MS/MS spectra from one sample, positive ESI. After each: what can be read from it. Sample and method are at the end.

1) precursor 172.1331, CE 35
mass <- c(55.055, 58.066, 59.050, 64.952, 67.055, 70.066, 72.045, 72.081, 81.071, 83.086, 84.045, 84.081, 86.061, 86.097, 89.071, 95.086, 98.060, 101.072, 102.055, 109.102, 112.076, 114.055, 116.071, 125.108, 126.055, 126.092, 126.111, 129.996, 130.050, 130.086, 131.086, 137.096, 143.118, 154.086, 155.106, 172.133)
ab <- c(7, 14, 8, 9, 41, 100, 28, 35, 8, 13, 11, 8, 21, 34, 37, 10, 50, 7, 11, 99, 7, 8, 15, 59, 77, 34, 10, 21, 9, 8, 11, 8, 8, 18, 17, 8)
ann <- c("C4H7+", "C3H8N+", "C3H7O+", NA, "C5H7+", "C4H8N+", "C3H6NO+", "C4H10N+", "C6H9+ loss of C3H9NO2", "C6H11+ loss of C3H7NO2", "C4H6NO+ loss of C5H12O", "C5H10N+ loss of C4H8O2", "C4H8NO+ loss of C5H10O", "C5H12N+ loss of C4H6O2", NA, "C7H11+ loss of C2H7NO2", "C5H8NO+ loss of C4H10O", NA, "C4H8NO2+ loss of C5H10", "C8H13+ loss of CH5NO2", "C6H10NO+ loss of C3H8O", "C5H8NO2+ loss of C4H10", "C5H10NO2+ loss of C4H8", NA, NA, "C7H12NO+ loss of C2H6O", NA, NA, NA, "C6H12NO2+ loss of C3H6", NA, "C9H13O+ loss of H2O + NH3", NA, NA, "C9H15O2+ loss of NH3", "C9H18NO2+ (precursor)")
Which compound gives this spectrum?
Ion formula C9H18NO2+; adduct and structure open. It comes off at 3.0 min.

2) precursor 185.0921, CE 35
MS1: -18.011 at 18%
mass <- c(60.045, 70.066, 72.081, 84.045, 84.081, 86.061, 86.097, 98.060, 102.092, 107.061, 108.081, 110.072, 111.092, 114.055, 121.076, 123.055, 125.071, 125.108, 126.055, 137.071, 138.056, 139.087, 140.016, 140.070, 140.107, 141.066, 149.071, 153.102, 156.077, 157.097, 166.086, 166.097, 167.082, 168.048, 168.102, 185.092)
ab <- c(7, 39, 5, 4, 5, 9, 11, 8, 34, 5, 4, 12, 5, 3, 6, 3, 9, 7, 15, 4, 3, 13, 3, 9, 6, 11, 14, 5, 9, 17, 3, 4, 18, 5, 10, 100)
ann <- c("C2H6NO+", "C4H8N+", "C4H10N+", "C4H6NO+", "C5H10N+", "C4H8NO+ loss of C4H5NO2", "C5H12N+ loss of C3HNO3", "C5H8NO+ loss of C3H5NO2", "C5H12NO+ loss of C3HNO2", "C6H7N2+ loss of C2H6O3", "C7H10N+ loss of CH3NO3", NA, "C6H11N2+ loss of C2H2O3", "C5H8NO2+ loss of C3H5NO", "C7H9N2+ loss of CH2O2 + H2O", "C6H7N2O+ loss of C2H6O2", "C6H9N2O+ loss of C2H4O2", NA, "C6H8NO2+ loss of C2H5NO", "C7H9N2O+ loss of CH4O2", "C7H8NO2+ loss of CH5NO", "C7H11N2O+ loss of CH2O2", NA, "C7H10NO2+ loss of CH3NO", NA, "C6H9N2O2+ loss of C2H4O", "C8H9N2O+ loss of 2 H2O", NA, NA, "C7H13N2O2+ loss of CO", NA, NA, "C8H11N2O2+ loss of H2O", NA, NA, "C8H13N2O3+ (precursor)")
Identity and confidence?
Ion formula C8H13N2O3+; adduct and structure open. It comes off at 2.9 min.

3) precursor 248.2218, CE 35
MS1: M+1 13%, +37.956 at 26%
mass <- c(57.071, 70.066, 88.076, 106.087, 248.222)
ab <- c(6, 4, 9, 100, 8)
ann <- c("C4H9+", "C4H8N+", "C4H10NO+", "C4H12NO2+", "C13H30NO3+ (precursor)")
What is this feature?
Ion formula C13H30NO3+; adduct and structure open. Class: Organonitrogen compounds. It comes off at 2.8 min.

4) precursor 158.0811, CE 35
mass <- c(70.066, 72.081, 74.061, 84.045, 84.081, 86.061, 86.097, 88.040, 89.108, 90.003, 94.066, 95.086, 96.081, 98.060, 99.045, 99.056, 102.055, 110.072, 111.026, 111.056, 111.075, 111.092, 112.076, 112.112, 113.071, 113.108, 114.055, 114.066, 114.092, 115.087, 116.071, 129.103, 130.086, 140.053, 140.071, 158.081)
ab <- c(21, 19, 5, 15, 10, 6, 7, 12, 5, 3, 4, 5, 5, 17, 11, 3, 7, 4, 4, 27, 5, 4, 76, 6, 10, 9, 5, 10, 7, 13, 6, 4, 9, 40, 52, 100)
ann <- c("C4H8N+ loss of C3H4O3", "C4H10N+ loss of C3H2O3", "C3H8NO+ loss of C4H4O2", "C4H6NO+ loss of C3H6O2", "C5H10N+ loss of C2H2O3", "C4H8NO+ loss of C3H4O2", "C5H12N+ loss of C2O3", "C3H6NO2+ loss of C4H6O", NA, NA, "C6H8N+ loss of CH2O2 + H2O", NA, "C6H10N+ loss of CH2O3", "C5H8NO+ loss of C2H4O2", "C5H7O2+ loss of C2H5NO", NA, "C4H8NO2+ loss of C3H4O", NA, NA, NA, NA, NA, "C6H10NO+ loss of CH2O2", NA, NA, NA, "C5H8NO2+ loss of C2H4O", NA, "C6H12NO+ loss of CO2", NA, "C5H10NO2+ loss of C2H2O", NA, "C6H12NO2+ loss of CO", NA, "C7H10NO2+ loss of H2O", "C7H12NO3+ (precursor)")
Best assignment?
Ion formula C7H12NO3+; adduct and structure open. It comes off at 2.9 min.
Chance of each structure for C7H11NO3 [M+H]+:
0.26 N-acetylproline, CC(=O)N1CCCC1C(=O)O
0.74 other

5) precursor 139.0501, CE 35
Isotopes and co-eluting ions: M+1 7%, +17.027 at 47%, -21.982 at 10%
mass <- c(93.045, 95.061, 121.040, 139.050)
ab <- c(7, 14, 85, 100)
ann <- c("C5H5N2+ loss of CH2O2", "C5H7N2+ loss of CO2", "C6H5N2O+ loss of H2O", "C6H7N2O2+ (precursor)")
What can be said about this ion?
Level 2: Urocanic acid | C6H6N2O2 | [M+H]+ | O=C(O)C=Cc1cnc[nH]1. Class: Organoheterocyclic compounds / Azoles. It comes off at 2.9 min.

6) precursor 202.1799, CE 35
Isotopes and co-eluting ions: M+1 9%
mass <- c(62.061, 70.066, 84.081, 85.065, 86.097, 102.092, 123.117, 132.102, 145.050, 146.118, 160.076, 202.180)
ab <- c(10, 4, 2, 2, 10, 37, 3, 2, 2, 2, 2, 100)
ann <- c("C2H8NO+", "C4H8N+", "C5H10N+", "C5H9O+", "C5H12N+", "C5H12NO+", "C9H15+ loss of C2H9NO2", "C6H14NO2+ loss of C5H10", NA, "C7H16NO2+ loss of C4H8", NA, "C11H24NO2+ (precursor)")
Identity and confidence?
Likely formula C11H23NO2 ([M+H]+, ion C11H24NO2+). It comes off at 2.8 min.
Chance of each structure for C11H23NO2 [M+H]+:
0.12 4-Hydroxy-1-(2-hydroxyethyl)-2,2,6,6-tetramethylpiperidine, CC1(C)CC(O)CC(C)(C)N1CCO
0.88 other

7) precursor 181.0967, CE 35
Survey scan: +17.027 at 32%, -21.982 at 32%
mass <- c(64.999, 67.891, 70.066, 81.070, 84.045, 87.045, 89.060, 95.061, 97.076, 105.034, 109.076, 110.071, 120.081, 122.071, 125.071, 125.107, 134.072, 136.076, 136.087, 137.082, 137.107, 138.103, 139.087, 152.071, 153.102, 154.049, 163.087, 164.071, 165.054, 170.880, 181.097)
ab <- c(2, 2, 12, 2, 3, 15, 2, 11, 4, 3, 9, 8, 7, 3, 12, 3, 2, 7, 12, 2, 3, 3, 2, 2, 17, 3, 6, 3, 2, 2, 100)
ann <- c(NA, NA, "C4H8N+", "C6H9+", "C4H6NO+ loss of C5H7NO", "C4H7O2+ loss of C5H6N2", NA, "C5H7N2+ loss of C4H6O2", "C5H9N2+ loss of C4H4O2", "C7H5O+ loss of C2H8N2O", "C6H9N2+ loss of C3H4O2", NA, "C8H10N+ loss of CH3NO2", NA, "C6H9N2O+ loss of C3H4O", "C7H13N2+ loss of C2O2", NA, "C8H10NO+ loss of CH3NO", NA, NA, "C8H13N2+ loss of CO2", NA, "C7H11N2O+ loss of C2H2O", "C8H10NO2+ loss of CH3N", "C8H13N2O+ loss of CO", NA, "C9H11N2O+ loss of H2O", "C9H10NO2+ loss of NH3", NA, NA, "C9H13N2O2+ (precursor)")
Which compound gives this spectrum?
Ion formula C9H13N2O2+; adduct and structure open. It comes off at 2.8 min.

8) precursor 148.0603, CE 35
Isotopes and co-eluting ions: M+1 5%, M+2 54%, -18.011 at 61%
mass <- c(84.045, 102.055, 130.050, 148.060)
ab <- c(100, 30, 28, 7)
ann <- c("C4H6NO+ loss of CH2O2 + H2O", "C4H8NO2+ loss of CH2O2", "C5H8NO3+ loss of H2O", "C5H10NO4+ (precursor)")
What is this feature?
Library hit: glutamic acid; C5H9NO4; [M+H]+; NC(CCC(=O)O)C(=O)O. Class: Organic acids and derivatives / Carboxylic acids and derivatives. It comes off at 3.0 min.

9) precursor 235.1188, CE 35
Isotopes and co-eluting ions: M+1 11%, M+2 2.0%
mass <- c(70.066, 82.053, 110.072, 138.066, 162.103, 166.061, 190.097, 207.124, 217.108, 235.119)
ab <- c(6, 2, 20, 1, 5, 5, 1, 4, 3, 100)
ann <- c("C4H8N+", NA, "C5H8N3+", "C6H8N3O+ loss of C5H7NO", "C9H12N3+ loss of C2H3NO2", "C7H8N3O2+ loss of C4H7N", "C10H12N3O+ loss of CH3NO", "C10H15N4O+ loss of CO", "C11H13N4O+ loss of H2O", "C11H15N4O2+ (precursor)")
Annotation?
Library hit: Cyclo(his-pro); C11H14N4O2; [M+H]+; O=C1NC(Cc2cnc[nH]2)C(=O)N2CCCC12. A positional isomer or stereoisomer could give the same spectrum. (Organic acids and derivatives / Carboxylic acids and derivatives). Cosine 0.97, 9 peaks. It comes off at 2.9 min.

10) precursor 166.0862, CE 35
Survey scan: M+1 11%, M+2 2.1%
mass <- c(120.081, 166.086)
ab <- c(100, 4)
ann <- c("C8H10N+ loss of CH2O2", "C9H12NO2+ (precursor)")
Annotation?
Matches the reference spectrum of Phenylalanine. Formula C9H11NO2, ion [M+H]+, structure NC(Cc1ccccc1)C(=O)O. Belongs to Carboxylic acids and derivatives. It comes off at 2.9 min.

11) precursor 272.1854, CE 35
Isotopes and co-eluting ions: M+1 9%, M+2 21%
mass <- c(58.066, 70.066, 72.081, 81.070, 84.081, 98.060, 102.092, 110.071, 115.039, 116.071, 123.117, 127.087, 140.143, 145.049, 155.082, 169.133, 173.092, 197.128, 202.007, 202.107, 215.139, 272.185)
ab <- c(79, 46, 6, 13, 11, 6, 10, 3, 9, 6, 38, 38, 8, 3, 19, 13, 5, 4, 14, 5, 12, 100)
ann <- c("C3H8N+", "C4H8N+", "C4H10N+", "C6H9+", "C5H10N+", "C5H8NO+", "C5H12NO+", NA, "C5H7O3+", "C5H10NO2+", "C9H15+", NA, "C9H18N+", "C6H9O4+", NA, NA, NA, NA, NA, "C9H16NO4+ loss of C5H10", NA, "C14H26NO4+ (precursor)")
What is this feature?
Likely formula C14H25NO4 ([M+H]+, ion C14H26NO4+). It comes off at 2.9 min.
Chance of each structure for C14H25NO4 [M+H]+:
0.41 CC1(C)CC(OC(=O)CCCC(=O)O)CC(C)(C)N1
0.22 COC(=O)CCC(=O)OC1CC(C)(C)NC(C)(C)C1
0.06 CC(CC(=O)OC1CC(C)(C)NC(C)(C)C1)C(=O)O
0.31 other

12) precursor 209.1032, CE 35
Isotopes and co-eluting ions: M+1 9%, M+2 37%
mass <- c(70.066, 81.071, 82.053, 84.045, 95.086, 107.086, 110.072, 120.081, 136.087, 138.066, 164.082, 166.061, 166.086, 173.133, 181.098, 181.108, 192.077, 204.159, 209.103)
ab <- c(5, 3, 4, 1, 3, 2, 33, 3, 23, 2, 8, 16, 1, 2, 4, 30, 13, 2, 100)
ann <- c("C4H8N+", "C6H9+", NA, "C4H6NO+", "C7H11+", NA, "C5H8N3+ loss of C4H5NO2", "C8H10N+ loss of CH3N3O2", "C7H10N3+ loss of C2H3NO2", "C6H8N3O+ loss of C3H5NO", "C8H10N3O+ loss of CH3NO", "C7H8N3O2+ loss of C2H5N", NA, NA, NA, "C8H13N4O+ loss of CO", "C9H10N3O2+ loss of NH3", NA, "C9H13N4O2+ (precursor)")
What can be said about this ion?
Ion formula C9H13N4O2+; adduct and structure open. Class: Carboxylic acids and derivatives. It comes off at 2.9 min.

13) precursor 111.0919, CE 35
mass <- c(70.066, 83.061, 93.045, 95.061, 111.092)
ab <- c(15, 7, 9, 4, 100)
ann <- c("C4H8N+ loss of C2H3N", "C4H7N2+ loss of C2H4", NA, "C5H7N2+ loss of CH4", "C6H11N2+ (precursor)")
What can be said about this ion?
Ion formula C6H11N2+; adduct and structure open. It comes off at 2.9 min.

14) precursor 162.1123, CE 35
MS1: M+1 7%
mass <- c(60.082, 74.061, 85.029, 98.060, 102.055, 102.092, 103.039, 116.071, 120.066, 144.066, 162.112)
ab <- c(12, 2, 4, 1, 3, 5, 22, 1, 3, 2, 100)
ann <- c("C3H10N+", "C3H8NO+ loss of C4H8O2", "C4H5O2+ loss of C3H11NO", "C5H8NO+ loss of C2H8O2", "C4H8NO2+ loss of C3H8O", "C5H12NO+ loss of C2H4O2", "C4H7O3+ loss of C3H9N", "C5H10NO2+ loss of C2H6O", "C4H10NO3+ loss of C3H6", NA, "C7H16NO3+ (precursor)")
Annotation?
Ion formula C7H16NO3+; adduct and structure open. It comes off at 3.0 min.

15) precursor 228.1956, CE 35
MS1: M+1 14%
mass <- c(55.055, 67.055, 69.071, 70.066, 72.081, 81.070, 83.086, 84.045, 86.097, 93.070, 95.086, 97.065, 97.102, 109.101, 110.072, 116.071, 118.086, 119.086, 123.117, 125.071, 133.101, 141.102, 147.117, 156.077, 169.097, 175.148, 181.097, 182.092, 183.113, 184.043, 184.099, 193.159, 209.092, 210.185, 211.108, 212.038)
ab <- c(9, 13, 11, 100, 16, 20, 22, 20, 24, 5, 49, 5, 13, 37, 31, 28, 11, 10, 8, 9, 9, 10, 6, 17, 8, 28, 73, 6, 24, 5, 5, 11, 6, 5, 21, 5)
ann <- c("C4H7+", "C5H7+", "C5H9+", "C4H8N+", "C4H10N+", "C6H9+", "C6H11+", "C4H6NO+", "C5H12N+", "C7H9+", "C7H11+", "C6H9O+", "C7H13+", "C8H13+", NA, "C5H10NO2+", "C5H12NO2+", "C9H11+", "C9H15+", NA, "C10H13+ loss of C3H13NO2", NA, "C11H15+ loss of C2H11NO2", NA, NA, "C13H19+ loss of 2 H2O + NH3", NA, NA, NA, NA, NA, "C13H21O+ loss of H2O + NH3", NA, "C13H24NO+ loss of H2O", NA, NA)
Annotation?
Ion formula C13H26NO2+; adduct and structure open. It comes off at 2.8 min.

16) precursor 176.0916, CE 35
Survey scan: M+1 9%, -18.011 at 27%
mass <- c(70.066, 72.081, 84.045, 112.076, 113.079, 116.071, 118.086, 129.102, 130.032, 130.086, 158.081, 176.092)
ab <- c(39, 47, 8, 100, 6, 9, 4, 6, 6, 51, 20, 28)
ann <- c("C4H8N+", "C4H10N+", "C4H6NO+ loss of C3H8O3", "C6H10NO+ loss of CH2O2 + H2O", NA, "C5H10NO2+ loss of C2H4O2", "C5H12NO2+ loss of C2H2O2", NA, NA, "C6H12NO2+ loss of CH2O2", "C7H12NO3+ loss of H2O", "C7H14NO4+ (precursor)")
Annotation?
Ion formula C7H14NO4+; adduct and structure open. Class: Carboxylic acids and derivatives. It comes off at 3.0 min.

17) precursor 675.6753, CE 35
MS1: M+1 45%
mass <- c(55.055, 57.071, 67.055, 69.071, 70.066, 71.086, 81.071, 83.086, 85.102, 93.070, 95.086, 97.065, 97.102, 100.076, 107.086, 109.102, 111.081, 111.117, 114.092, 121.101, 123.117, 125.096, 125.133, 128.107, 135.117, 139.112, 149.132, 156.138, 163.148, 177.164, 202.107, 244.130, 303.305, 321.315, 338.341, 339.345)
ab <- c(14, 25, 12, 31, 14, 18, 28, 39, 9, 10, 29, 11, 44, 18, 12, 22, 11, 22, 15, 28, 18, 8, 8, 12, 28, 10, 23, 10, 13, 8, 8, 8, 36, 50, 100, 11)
ann <- c("C4H7+", "C4H9+", "C5H7+", "C5H9+", "C4H8N+", "C5H11+", "C6H9+", "C6H11+", "C6H13+", "C7H9+", "C7H11+", "C6H9O+", "C7H13+", "C5H10NO+", "C8H11+", "C8H13+", "C7H11O+", "C8H15+", "C6H12NO+", "C9H13+", "C9H15+", "C8H13O+", "C9H17+", "C7H14NO+", "C10H15+", "C9H15O+", "C11H17+", "C9H18NO+", "C12H19+", "C13H21+", NA, NA, "C22H39+", "C22H41O+", "C22H44NO+", NA)
Annotation?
Ion formula C44H87N2O2+; adduct and structure open. Class: Fatty Acyls. It comes off at 2.9 min.

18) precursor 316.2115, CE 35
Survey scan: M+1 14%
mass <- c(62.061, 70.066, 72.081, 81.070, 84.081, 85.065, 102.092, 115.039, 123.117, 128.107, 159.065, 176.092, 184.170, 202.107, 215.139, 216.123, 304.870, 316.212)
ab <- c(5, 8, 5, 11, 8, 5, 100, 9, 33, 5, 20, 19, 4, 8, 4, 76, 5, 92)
ann <- c("C2H8NO+", "C4H8N+", "C4H10N+", "C6H9+", "C5H10N+", "C5H9O+", "C5H12NO+", "C5H7O3+", "C9H15+", "C7H14NO+", "C7H11O4+", "C7H14NO4+", "C11H22NO+", "C9H16NO4+", NA, "C10H18NO4+", NA, "C16H30NO5+ (precursor)")
Best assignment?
Likely formula C16H29NO5 ([M+H]+, ion C16H30NO5+). It comes off at 2.9 min.
Chance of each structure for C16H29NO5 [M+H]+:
0.07 COC(=O)CCC(=O)OCCN1C(C)(C)CC(O)CC1(C)C
0.04 CC1(C)CC(OC(=O)CCCC(=O)O)CC(C)(C)N1CCO (in silico)
0.04 COC(=O)CCC(=O)OC1CC(C)(C)N(CCO)C(C)(C)C1 (in silico)
0.85 other

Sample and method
Sample origin: Bacteroides thetaiotaomicron
Instrument: Thermo Q-Exactive HF
Study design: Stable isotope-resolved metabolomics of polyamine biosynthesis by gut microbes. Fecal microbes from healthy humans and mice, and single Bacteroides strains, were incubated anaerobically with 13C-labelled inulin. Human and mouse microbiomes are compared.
Material: microbial cells
Method: HILIC-HRMS
Treatment: 13C-labelled inulin tracer
Strain: ATCC 29148
Time: 24 h
Data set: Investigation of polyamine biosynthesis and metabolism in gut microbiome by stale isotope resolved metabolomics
